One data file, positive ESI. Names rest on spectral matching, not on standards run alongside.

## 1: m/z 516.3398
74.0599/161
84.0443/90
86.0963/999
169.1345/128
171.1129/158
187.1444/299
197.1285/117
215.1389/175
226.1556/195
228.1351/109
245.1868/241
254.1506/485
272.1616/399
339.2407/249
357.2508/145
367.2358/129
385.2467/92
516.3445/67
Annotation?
C24H46N5O7+; most likely C24H45N5O7 as [M+H]+. No structure assigned. (p = 0.95). RT 4.7 min.
Fragment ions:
- 516.3445 C24H46N5O7+ (precursor)
- 357.2508 C17H33N4O4+ loss of C7H13NO3
- 272.1616 C12H22N3O4+
- 254.1506 C12H20N3O3+
- 245.1868 C12H25N2O3+
- 228.1351 C10H18N3O3+
- 226.1556 C11H20N3O2+
- 215.1389 C10H19N2O3+
- 197.1285 C10H17N2O2+
- 187.1444 C9H19N2O2+
- 171.1129 C8H15N2O2+
- 169.1345 C9H17N2O+
- 86.0963 C5H12N+
- 84.0443 C4H6NO+
- 74.0599 C3H8NO+

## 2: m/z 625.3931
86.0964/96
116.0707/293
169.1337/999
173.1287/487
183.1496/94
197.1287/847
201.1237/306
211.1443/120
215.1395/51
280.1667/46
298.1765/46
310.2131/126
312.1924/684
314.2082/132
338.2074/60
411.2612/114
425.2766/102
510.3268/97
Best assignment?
C30H53N6O8+; most likely C30H52N6O8 as [M+H]+. No structure assigned. Class: Polypeptides. (p = 1.00). RT 4.7 min.
Fragment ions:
- 510.3268 C25H44N5O6+ loss of C5H9NO2
- 425.2766 C21H37N4O5+
- 411.2612 C20H35N4O5+
- 338.2074 C17H28N3O4+
- 314.2082 C15H28N3O4+
- 312.1924 C15H26N3O4+
- 310.2131 C16H28N3O3+
- 298.1765 C14H24N3O4+
- 215.1395 C10H19N2O3+
- 211.1443 C11H19N2O2+
- 201.1237 C9H17N2O3+
- 197.1287 C10H17N2O2+
- 183.1496 C10H19N2O+
- 173.1287 C8H17N2O2+
- 169.1337 C9H17N2O+
- 116.0707 C5H10NO2+
- 86.0964 C5H12N+

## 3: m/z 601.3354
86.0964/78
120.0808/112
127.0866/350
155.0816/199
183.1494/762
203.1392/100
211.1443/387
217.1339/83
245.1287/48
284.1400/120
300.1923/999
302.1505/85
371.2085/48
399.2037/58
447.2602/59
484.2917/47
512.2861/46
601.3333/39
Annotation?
C30H45N6O7+; most likely C30H44N6O7 as [M+H]+. No structure assigned. Class: Polypeptides. (p = 0.97). RT 4.7 min.
Candidates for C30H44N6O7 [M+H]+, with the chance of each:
- CC(C)CC(NC(=O)C1CCCN1C(=O)C(Cc1ccccc1)NC(=O)C1CCCN1C(=O)CN)C(=O)NC(C)C(=O)O (in silico), p=0.08
- CCC(C)C(NC(=O)C1CCCN1C(=O)C(Cc1ccccc1)NC(=O)C1CCCN1C(=O)CN)C(=O)NC(C)C(=O)O (in silico), p=0.04
- none of these, p=0.88
Fragment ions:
- 601.3333 C30H45N6O7+ (precursor)
- 512.2861 C27H38N5O5+ loss of C3H7NO2
- 484.2917 C26H38N5O4+ loss of C4H7NO3
- 447.2602 C23H35N4O5+ loss of C7H10N2O2
- 399.2037 C21H27N4O4+
- 371.2085 C20H27N4O3+
- 302.1505 C16H20N3O3+
- 300.1923 C14H26N3O4+
- 284.1400 C16H18N3O2+
- 245.1287 C14H17N2O2+
- 217.1339 C13H17N2O+
- 211.1443 C11H19N2O2+
- 203.1392 C9H19N2O3+
- 183.1494 C10H19N2O+
- 155.0816 C7H11N2O2+
- 127.0866 C6H11N2O+
- 120.0808 C8H10N+
- 86.0964 C5H12N+

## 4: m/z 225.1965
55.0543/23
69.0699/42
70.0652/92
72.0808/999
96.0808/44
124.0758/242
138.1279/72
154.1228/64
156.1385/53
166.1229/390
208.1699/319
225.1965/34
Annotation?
Ion formula C13H25N2O+; adduct and structure open. Possibly formed in the source. (p = 0.99). RT 4.8 min.
Fragment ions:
- 225.1965 C13H25N2O+ (precursor)
- 208.1699 C13H22NO+ loss of NH3
- 166.1229 C10H16NO+ loss of C3H9N
- 156.1385 C9H18NO+ loss of C4H7N
- 154.1228 C9H16NO+ loss of C4H9N
- 138.1279 C9H16N+ loss of C4H9NO
- 124.0758 C7H10NO+ loss of C6H15N
- 96.0808 C6H10N+ loss of C7H15NO
- 72.0808 C4H10N+ loss of C9H15NO
- 70.0652 C4H8N+ loss of C9H17NO
- 69.0699 C5H9+ loss of C8H16N2O

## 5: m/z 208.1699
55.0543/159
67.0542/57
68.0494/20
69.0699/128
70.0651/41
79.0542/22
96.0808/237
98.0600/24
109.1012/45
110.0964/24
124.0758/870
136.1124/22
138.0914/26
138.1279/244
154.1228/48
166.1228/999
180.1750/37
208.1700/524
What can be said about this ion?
Ion formula C13H22NO+; adduct and structure open. Possibly formed in the source. (p = 0.99). RT 4.8 min.
Fragment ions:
- 208.1700 C13H22NO+ (precursor)
- 166.1228 C10H16NO+ loss of C3H6
- 154.1228 C9H16NO+ loss of C4H6
- 138.1279 C9H16N+ loss of C4H6O
- 124.0758 C7H10NO+ loss of C6H12
- 109.1012 C8H13+ loss of C5H9NO
- 96.0808 C6H10N+ loss of C7H12O
- 70.0651 C4H8N+ loss of C9H14O
- 69.0699 C5H9+ loss of C8H13NO
- 67.0542 C5H7+ loss of C8H15NO
- 55.0543 C4H7+ loss of C9H15NO

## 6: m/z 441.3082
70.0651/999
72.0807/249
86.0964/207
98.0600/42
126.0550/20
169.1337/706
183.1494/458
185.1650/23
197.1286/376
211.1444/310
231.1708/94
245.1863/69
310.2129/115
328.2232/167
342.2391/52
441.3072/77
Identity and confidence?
C22H41N4O5+; most likely C22H40N4O5 as [M+H]+. No structure assigned. (p = 1.00). RT 4.8 min.
Fragment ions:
- 441.3072 C22H41N4O5+ (precursor)
- 342.2391 C17H32N3O4+ loss of C5H9NO
- 328.2232 C16H30N3O4+ loss of C6H11NO
- 310.2129 C16H28N3O3+ loss of C6H13NO2
- 245.1863 C12H25N2O3+ loss of C10H16N2O2
- 231.1708 C11H23N2O3+
- 211.1444 C11H19N2O2+
- 197.1286 C10H17N2O2+
- 183.1494 C10H19N2O+
- 169.1337 C9H17N2O+
- 98.0600 C5H8NO+
- 86.0964 C5H12N+
- 72.0807 C4H10N+
- 70.0651 C4H8N+

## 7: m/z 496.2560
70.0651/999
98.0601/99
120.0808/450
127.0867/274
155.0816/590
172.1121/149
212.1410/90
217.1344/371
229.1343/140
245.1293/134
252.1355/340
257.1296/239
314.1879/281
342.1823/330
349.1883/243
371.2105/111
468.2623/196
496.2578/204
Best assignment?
C26H34N5O5+; most likely C26H33N5O5 as [M+H]+. No structure assigned. Class: Carboxylic acids and derivatives. (p = 0.99). RT 4.8 min.
Fragment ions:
- 496.2578 C26H34N5O5+ (precursor)
- 468.2623 C25H34N5O4+ loss of CO
- 342.1823 C19H24N3O3+ loss of C7H10N2O2
- 314.1879 C20H26O3+•
- 257.1296 C15H17N2O2+
- 245.1293 C14H17N2O2+
- 229.1343 C14H17N2O+
- 217.1344 C13H17N2O+
- 172.1121 C12H14N+
- 155.0816 C7H11N2O2+
- 127.0867 C6H11N2O+
- 120.0808 C8H10N+
- 98.0601 C5H8NO+
- 70.0651 C4H8N+

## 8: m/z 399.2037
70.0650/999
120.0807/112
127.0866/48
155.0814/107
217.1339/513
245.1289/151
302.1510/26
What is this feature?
C21H27N4O4+; most likely C21H26N4O4 as [M+H]+. No structure assigned. (p = 0.99). RT 4.8 min.
Fragment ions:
- 245.1289 C14H17N2O2+ loss of C7H10N2O2
- 217.1339 C13H17N2O+ loss of C8H10N2O3
- 155.0814 C7H11N2O2+
- 127.0866 C6H11N2O+
- 120.0807 C8H10N+
- 70.0650 C4H8N+

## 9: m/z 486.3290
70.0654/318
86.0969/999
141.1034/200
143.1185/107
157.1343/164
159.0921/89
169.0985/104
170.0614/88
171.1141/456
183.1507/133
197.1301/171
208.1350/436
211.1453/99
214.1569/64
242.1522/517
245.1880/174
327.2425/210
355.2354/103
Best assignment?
C23H44N5O6+; most likely C23H43N5O6 as [M+H]+. No structure assigned. (p = 0.94). RT 4.8 min.
Fragment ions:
- 327.2425 C21H31N2O+ loss of C2H13N3O5
- 245.1880 C15H23N3+•
- 159.0921 C10H11N2+
- 157.1343 C8H17N2O+
- 143.1185 C7H15N2O+
- 86.0969 C5H12N+
- 70.0654 C4H8N+

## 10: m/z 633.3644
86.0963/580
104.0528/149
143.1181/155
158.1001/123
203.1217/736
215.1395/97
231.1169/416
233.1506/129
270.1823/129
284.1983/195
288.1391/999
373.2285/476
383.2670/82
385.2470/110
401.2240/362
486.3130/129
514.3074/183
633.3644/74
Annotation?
C28H53N6O8S+; most likely C28H52N6O8S as [M+H]+. No structure assigned. Class: Carboxylic acids and derivatives. (p = 0.99). RT 4.8 min.
Fragment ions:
- 633.3644 C28H53N6O8S+ (precursor)
- 401.2240 C20H35NO5S+•
- 385.2470 C15H37N4O5S+
- 215.1395 C10H19N2O3+
- 203.1217 C9H19N2OS+
- 158.1001 C8H16NS+
- 143.1181 C7H15N2O+
- 104.0528 C4H10NS+
- 86.0963 C5H12N+

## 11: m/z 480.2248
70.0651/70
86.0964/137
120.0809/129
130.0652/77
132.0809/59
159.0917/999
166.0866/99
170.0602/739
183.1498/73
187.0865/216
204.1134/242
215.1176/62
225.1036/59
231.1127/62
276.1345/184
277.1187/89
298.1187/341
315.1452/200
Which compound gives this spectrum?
C25H30N5O5+; most likely C25H29N5O5 as [M+H]+. No structure assigned. Class: Polypeptides. (p = 1.00). RT 4.8 min.
Candidates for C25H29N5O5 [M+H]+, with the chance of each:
- NC(=O)CCC(NC(=O)C(N)Cc1c[nH]c2ccccc12)C(=O)NC(Cc1ccccc1)C(=O)O, p=0.50
- none of these, p=0.50
Fragment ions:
- 315.1452 C16H19N4O3+ loss of C9H11NO2
- 298.1187 C16H16N3O3+ loss of C9H14N2O2
- 277.1187 C14H17N2O4+
- 276.1345 C14H18N3O3+
- 231.1127 C13H15N2O2+
- 215.1176 C13H15N2O+
- 204.1134 C11H14N3O+
- 187.0865 C11H11N2O+
- 183.1498 C10H19N2O+
- 170.0602 C11H8NO+
- 166.0866 C9H12NO2+
- 159.0917 C10H11N2+
- 132.0809 C9H10N+
- 130.0652 C9H8N+
- 120.0809 C8H10N+
- 86.0964 C5H12N+
- 70.0651 C4H8N+

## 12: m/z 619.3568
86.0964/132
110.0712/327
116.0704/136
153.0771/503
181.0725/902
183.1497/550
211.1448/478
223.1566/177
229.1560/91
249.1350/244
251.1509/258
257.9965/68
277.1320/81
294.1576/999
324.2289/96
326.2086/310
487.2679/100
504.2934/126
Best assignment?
C29H47N8O7+; most likely C29H46N8O7 as [M+H]+. No structure assigned. Class: Polypeptides. (p = 0.96). RT 4.8 min.
Fragment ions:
- 324.2289 C17H30N3O3+
- 251.1509 C12H19N4O2+
- 249.1350 C12H17N4O2+
- 223.1566 C13H21NO2+•
- 211.1448 C11H19N2O2+
- 183.1497 C10H19N2O+
- 181.0725 C7H9N4O2+
- 153.0771 C6H9N4O+
- 116.0704 C5H10NO2+
- 110.0712 C5H8N3+
- 86.0964 C5H12N+

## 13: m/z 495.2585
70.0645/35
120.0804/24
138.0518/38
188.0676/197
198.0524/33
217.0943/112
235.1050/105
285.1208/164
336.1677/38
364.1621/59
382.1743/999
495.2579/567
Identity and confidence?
C25H36N4NaO5+; most likely C25H36N4O5 as [M+Na]+. No structure assigned. Class: Polypeptides. (p = 0.96). RT 4.8 min.
Candidates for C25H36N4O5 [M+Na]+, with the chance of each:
- CCC(C)C(NC(=O)C1CCCN1C(=O)C(Cc1ccccc1)NC(=O)C1CCCN1)C(=O)O (in silico), p=0.17
- CC(C)CC(NC(=O)C1CCCN1C(=O)C(Cc1ccccc1)NC(=O)C1CCCN1)C(=O)O (in silico), p=0.05
- none of these, p=0.78
Fragment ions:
- 495.2579 C25H36N4NaO5+ (precursor)
- 382.1743 C19H25N3NaO4+ loss of C6H11NO
- 364.1621 C19H23N3NaO3+ loss of C6H13NO2
- 235.1050 C10H16N2NaO3+
- 217.0943 C10H14N2NaO2+

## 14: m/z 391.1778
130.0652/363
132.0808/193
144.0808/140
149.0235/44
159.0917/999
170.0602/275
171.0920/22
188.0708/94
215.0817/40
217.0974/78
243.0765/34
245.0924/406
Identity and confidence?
Neutral formula C22H22N4O3 ([M+H]+); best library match H-trp-trp-oh, SMILES c1cccc2[nH]cc(CC(N)C(=O)NC(Cc3c[nH]c4ccccc34)C(=O)O)c12. Class: Organic acids and derivatives / Carboxylic acids and derivatives. RT 4.9 min.
Fragment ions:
- 245.0924 C13H13N2O3+ loss of C9H10N2
- 243.0765 C13H11N2O3+ loss of C9H12N2
- 217.0974 C12H13N2O2+ loss of C10H10N2O
- 215.0817 C12H11N2O2+ loss of C10H12N2O
- 188.0708 C11H10NO2+ (piece *C(Cc1c[nH]c2ccccc12)C(=O)O)
- 171.0920 C11H11N2+
- 170.0602 C11H8NO+
- 159.0917 C10H11N2+ tryptophan immonium
- 149.0235 C8H5O3+
- 144.0808 C10H10N+
- 132.0808 C9H10N+ (piece *Cc1c[nH]c2ccccc12)
- 130.0652 C9H8N+ indolylmethyl (quinolinium)

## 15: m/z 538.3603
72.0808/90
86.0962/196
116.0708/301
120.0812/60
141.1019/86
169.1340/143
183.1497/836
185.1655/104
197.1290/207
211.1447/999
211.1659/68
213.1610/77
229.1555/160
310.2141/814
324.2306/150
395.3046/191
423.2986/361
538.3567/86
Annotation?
C27H48N5O6+; most likely C27H47N5O6 as [M+H]+. No structure assigned. Class: Polypeptides. (p = 0.97). RT 4.9 min.
Fragment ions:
- 538.3567 C27H48N5O6+ (precursor)
- 324.2306 C19H32O4+•
- 229.1555 C11H21N2O3+
- 211.1447 C11H19N2O2+
- 197.1290 C10H17N2O2+
- 185.1655 C10H21N2O+
- 183.1497 C10H19N2O+
- 169.1340 C9H17N2O+
- 141.1019 C7H13N2O+
- 120.0812 C8H10N+
- 116.0708 C5H10NO2+
- 86.0962 C5H12N+
- 72.0808 C4H10N+

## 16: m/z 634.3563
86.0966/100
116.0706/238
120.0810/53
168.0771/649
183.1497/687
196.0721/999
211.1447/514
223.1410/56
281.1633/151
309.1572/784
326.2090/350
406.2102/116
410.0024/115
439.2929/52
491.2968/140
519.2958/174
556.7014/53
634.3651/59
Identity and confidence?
C30H48N7O8+; most likely C30H47N7O8 as [M+H]+. No structure assigned. Class: Polypeptides. (p = 0.98). RT 4.9 min.
Fragment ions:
- 491.2968 C24H39N6O5+ loss of C6H9NO3
- 223.1410 C7H19N4O4+
- 211.1447 C11H19N2O2+
- 196.0721 C8H10N3O3+
- 183.1497 C10H19N2O+
- 168.0771 C7H10N3O2+
- 120.0810 C8H10N+
- 116.0706 C5H10NO2+
- 86.0966 C5H12N+

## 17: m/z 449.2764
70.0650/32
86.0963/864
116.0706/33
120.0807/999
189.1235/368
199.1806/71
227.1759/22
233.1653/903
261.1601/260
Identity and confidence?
C23H37N4O5+; most likely C23H36N4O5 as [M+H]+. No structure assigned. Class: Polypeptides. (p = 0.96). RT 4.9 min.
Fragment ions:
- 261.1601 C15H21N2O2+ loss of C8H16N2O3
- 233.1653 C14H21N2O+
- 199.1806 C11H23N2O+
- 189.1235 C8H17N2O3+
- 120.0807 C8H10N+
- 86.0963 C5H12N+

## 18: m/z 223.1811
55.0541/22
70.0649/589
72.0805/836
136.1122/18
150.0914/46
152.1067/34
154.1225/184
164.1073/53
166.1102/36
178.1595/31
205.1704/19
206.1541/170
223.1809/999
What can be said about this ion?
C13H23N2O+; most likely C13H22N2O as [M+H]+. No structure assigned. (p = 0.89). RT 4.9 min.
Fragment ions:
- 223.1809 C13H23N2O+ (precursor)
- 206.1541 C13H20NO+ loss of NH3
- 164.1073 C10H14NO+ loss of C3H9N
- 154.1225 C9H16NO+ loss of C4H7N
- 152.1067 C9H14NO+ loss of C4H9N
- 150.0914 C9H12NO+ loss of C4H11N
- 72.0805 C4H10N+ loss of C9H13NO
- 70.0649 C4H8N+ loss of C9H15NO

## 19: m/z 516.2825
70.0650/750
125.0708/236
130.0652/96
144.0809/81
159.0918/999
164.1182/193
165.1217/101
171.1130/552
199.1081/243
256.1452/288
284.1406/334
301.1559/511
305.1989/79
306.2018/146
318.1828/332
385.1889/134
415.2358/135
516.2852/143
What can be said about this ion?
C26H38N5O6+; most likely C26H37N5O6 as [M+H]+. No structure assigned. (p = 0.97). RT 4.9 min.
Candidates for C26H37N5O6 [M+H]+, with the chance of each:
- CC(C)CC(NC(=O)C(Cc1c[nH]c2ccccc12)NC(=O)C1CCCN1C(=O)C(N)C(C)O)C(=O)O (in silico), p=0.08
- CCC(C)C(NC(=O)C(Cc1c[nH]c2ccccc12)NC(=O)C1CCCN1C(=O)C(N)C(C)O)C(=O)O (in silico), p=0.04
- none of these, p=0.88
Fragment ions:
- 516.2852 C26H38N5O6+ (precursor)
- 306.2018 C13H28N3O5+
- 301.1559 C17H21N2O3+
- 256.1452 C15H18N3O+
- 199.1081 C9H15N2O3+
- 171.1130 C8H15N2O2+
- 164.1182 C9H14N3+
- 159.0918 C10H11N2+
- 144.0809 C10H10N+
- 130.0652 C9H8N+
- 125.0708 C6H9N2O+
- 70.0650 C4H8N+

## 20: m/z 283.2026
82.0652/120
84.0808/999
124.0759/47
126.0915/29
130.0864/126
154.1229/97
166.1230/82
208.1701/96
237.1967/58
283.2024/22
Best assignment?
Ion formula C15H27N2O3+; adduct and structure open. Class: Carboxylic acids and derivatives. (p = 0.93). RT 4.9 min.
Fragment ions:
- 283.2024 C15H27N2O3+ (precursor)
- 237.1967 C14H25N2O+ loss of CH2O2
- 208.1701 C13H22NO+ loss of C2H5NO2
- 166.1230 C10H16NO+ loss of C5H11NO2
- 154.1229 C9H16NO+ loss of C6H11NO2
- 130.0864 C6H12NO2+ loss of C9H15NO
- 124.0759 C7H10NO+ loss of C8H17NO2
- 84.0808 C5H10N+ loss of C10H17NO3
- 82.0652 C5H8N+

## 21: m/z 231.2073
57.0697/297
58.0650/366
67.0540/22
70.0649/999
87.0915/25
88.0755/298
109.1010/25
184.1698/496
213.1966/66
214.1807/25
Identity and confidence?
Ion formula C12H27N2O2+; adduct and structure open. (p = 1.00). RT 4.9 min.
Fragment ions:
- 213.1966 C12H25N2O+ loss of H2O
- 184.1698 C11H22NO+ loss of CH5NO
- 88.0755 C4H10NO+ loss of C8H17NO
- 70.0649 C4H8N+ loss of C8H19NO2
- 58.0650 C3H8N+ loss of C9H19NO2
- 57.0697 C4H9+ loss of C8H18N2O2

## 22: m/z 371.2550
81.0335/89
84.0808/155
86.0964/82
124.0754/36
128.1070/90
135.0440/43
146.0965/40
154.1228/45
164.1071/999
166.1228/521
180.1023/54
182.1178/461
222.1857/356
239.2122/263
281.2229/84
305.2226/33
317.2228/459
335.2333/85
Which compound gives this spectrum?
C19H35N2O5+; most likely C19H34N2O5 as [M+H]+. No structure assigned. (p = 0.85). RT 4.9 min.
Fragment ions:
- 335.2333 C19H31N2O3+ loss of 2 H2O
- 317.2228 C19H29N2O2+ loss of 3 H2O
- 281.2229 C16H29N2O2+ loss of C3H6O3
- 239.2122 C14H27N2O+ loss of C5H8O4
- 222.1857 C14H24NO+ loss of C5H11NO4
- 182.1178 C10H16NO2+ loss of C9H19NO3
- 180.1023 C10H14NO2+ loss of C9H21NO3
- 166.1228 C10H16NO+
- 164.1071 C10H14NO+
- 154.1228 C9H16NO+
- 135.0440 C8H7O2+
- 128.1070 C7H14NO+
- 86.0964 C5H12N+
- 84.0808 C5H10N+
- 81.0335 C5H5O+

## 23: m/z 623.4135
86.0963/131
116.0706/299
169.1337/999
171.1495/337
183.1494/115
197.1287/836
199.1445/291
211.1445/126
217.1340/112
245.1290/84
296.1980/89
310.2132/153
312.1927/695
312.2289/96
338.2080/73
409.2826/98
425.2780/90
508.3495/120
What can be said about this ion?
C31H55N6O7+; most likely C31H54N6O7 as [M+H]+. No structure assigned. Class: Polypeptides. (p = 0.99). RT 5.0 min.
Fragment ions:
- 508.3495 C26H46N5O5+ loss of C5H9NO2
- 338.2080 C17H28N3O4+
- 312.2289 C16H30N3O3+
- 312.1927 C15H26N3O4+
- 310.2132 C16H28N3O3+
- 245.1290 C14H17N2O2+
- 217.1340 C13H17N2O+
- 211.1445 C11H19N2O2+
- 199.1445 C10H19N2O2+
- 197.1287 C10H17N2O2+
- 183.1494 C10H19N2O+
- 171.1495 C9H19N2O+
- 169.1337 C9H17N2O+
- 116.0706 C5H10NO2+
- 86.0963 C5H12N+

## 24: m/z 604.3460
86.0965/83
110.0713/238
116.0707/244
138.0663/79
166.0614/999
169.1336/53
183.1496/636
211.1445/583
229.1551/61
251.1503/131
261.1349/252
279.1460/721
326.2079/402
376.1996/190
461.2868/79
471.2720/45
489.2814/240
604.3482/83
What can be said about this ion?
C29H46N7O7+; most likely C29H45N7O7 as [M+H]+. No structure assigned. Class: Polypeptides. (p = 0.99). RT 5.0 min.
Fragment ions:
- 604.3482 C29H46N7O7+ (precursor)
- 489.2814 C24H37N6O5+ loss of C5H9NO2
- 461.2868 C23H37N6O4+ loss of C6H9NO3
- 279.1460 C13H19N4O3+
- 261.1349 C13H17N4O2+
- 251.1503 C12H19N4O2+
- 229.1551 C11H21N2O3+
- 211.1445 C11H19N2O2+
- 183.1496 C10H19N2O+
- 169.1336 C9H17N2O+
- 166.0614 C7H8N3O2+
- 138.0663 C6H8N3O+
- 116.0707 C5H10NO2+
- 110.0713 C5H8N3+
- 86.0965 C5H12N+

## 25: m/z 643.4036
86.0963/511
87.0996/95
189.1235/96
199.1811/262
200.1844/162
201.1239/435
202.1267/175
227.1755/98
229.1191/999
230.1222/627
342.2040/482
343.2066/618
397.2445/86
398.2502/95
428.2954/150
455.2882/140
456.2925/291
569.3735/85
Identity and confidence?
C30H55N6O9+; most likely C30H54N6O9 as [M+H]+. No structure assigned. (p = 0.96). RT 5.0 min.
Fragment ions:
- 456.2925 C19H42N3O9+ loss of C11H13N3
- 398.2502 C16H36N3O8+
- 227.1755 C12H23N2O2+
- 201.1239 C9H17N2O3+
- 199.1811 C11H23N2O+
- 189.1235 C8H17N2O3+
- 86.0963 C5H12N+

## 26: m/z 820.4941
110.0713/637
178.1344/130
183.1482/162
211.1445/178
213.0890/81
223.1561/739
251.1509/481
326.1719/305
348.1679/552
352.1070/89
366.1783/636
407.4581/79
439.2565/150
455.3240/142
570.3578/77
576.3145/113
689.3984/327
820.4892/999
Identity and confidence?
Unassigned. RT 5.0 min.

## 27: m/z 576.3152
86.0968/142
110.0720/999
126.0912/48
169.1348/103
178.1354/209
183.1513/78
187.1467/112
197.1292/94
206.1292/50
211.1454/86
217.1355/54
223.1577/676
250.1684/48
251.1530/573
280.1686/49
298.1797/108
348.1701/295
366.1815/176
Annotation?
No confident match or formula. RT 5.0 min.

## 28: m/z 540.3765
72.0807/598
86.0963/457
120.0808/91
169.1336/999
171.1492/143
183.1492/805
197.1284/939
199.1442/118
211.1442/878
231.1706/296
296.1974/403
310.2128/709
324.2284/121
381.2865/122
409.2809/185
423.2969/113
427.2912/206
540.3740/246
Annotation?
C27H50N5O6+; most likely C27H49N5O6 as [M+H]+. No structure assigned. Class: Polypeptides. (p = 0.98). RT 5.0 min.
Fragment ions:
- 540.3740 C27H50N5O6+ (precursor)
- 427.2912 C21H39N4O5+ loss of C6H11NO
- 423.2969 C22H39N4O4+ loss of C5H11NO2
- 409.2809 C21H37N4O4+ loss of C6H13NO2
- 381.2865 C20H37N4O3+ loss of C7H13NO3
- 324.2284 C17H30N3O3+
- 310.2128 C16H28N3O3+
- 296.1974 C15H26N3O3+
- 231.1706 C11H23N2O3+
- 211.1442 C11H19N2O2+
- 199.1442 C10H19N2O2+
- 197.1284 C10H17N2O2+
- 183.1492 C10H19N2O+
- 171.1492 C9H19N2O+
- 169.1336 C9H17N2O+
- 120.0808 C8H10N+
- 86.0963 C5H12N+
- 72.0807 C4H10N+

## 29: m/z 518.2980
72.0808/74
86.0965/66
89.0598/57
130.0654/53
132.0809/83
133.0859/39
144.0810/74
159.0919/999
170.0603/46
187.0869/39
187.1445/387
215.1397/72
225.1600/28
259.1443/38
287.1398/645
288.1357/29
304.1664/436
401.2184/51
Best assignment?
C26H40N5O6+; most likely C26H39N5O6 as [M+H]+. No structure assigned. Class: Polypeptides. (p = 1.00). RT 5.0 min.
Candidates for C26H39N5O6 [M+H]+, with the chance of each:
- CCC(C)C(NC(=O)C(N)C(C)O)C(=O)NC(Cc1c[nH]c2ccccc12)C(=O)NC(C(=O)O)C(C)C (in silico), p=0.08
- CC(C)CC(NC(=O)C(N)C(C)O)C(=O)NC(Cc1c[nH]c2ccccc12)C(=O)NC(C(=O)O)C(C)C (in silico), p=0.04
- none of these, p=0.88
Fragment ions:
- 401.2184 C21H29N4O4+ loss of C5H11NO2
- 304.1664 C16H22N3O3+
- 287.1398 C16H19N2O3+
- 215.1397 C10H19N2O3+
- 187.1445 C9H19N2O2+
- 170.0603 C11H8NO+
- 159.0919 C10H11N2+
- 144.0810 C10H10N+
- 132.0809 C9H10N+
- 130.0654 C9H8N+
- 86.0965 C5H12N+
- 72.0808 C4H10N+

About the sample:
Organism: Burkholderia
MS platform: Orbitrap ID-X
Method: Orbitrap ID-X LC-MS/MS
Extract: butanol
Medium: M20
Study: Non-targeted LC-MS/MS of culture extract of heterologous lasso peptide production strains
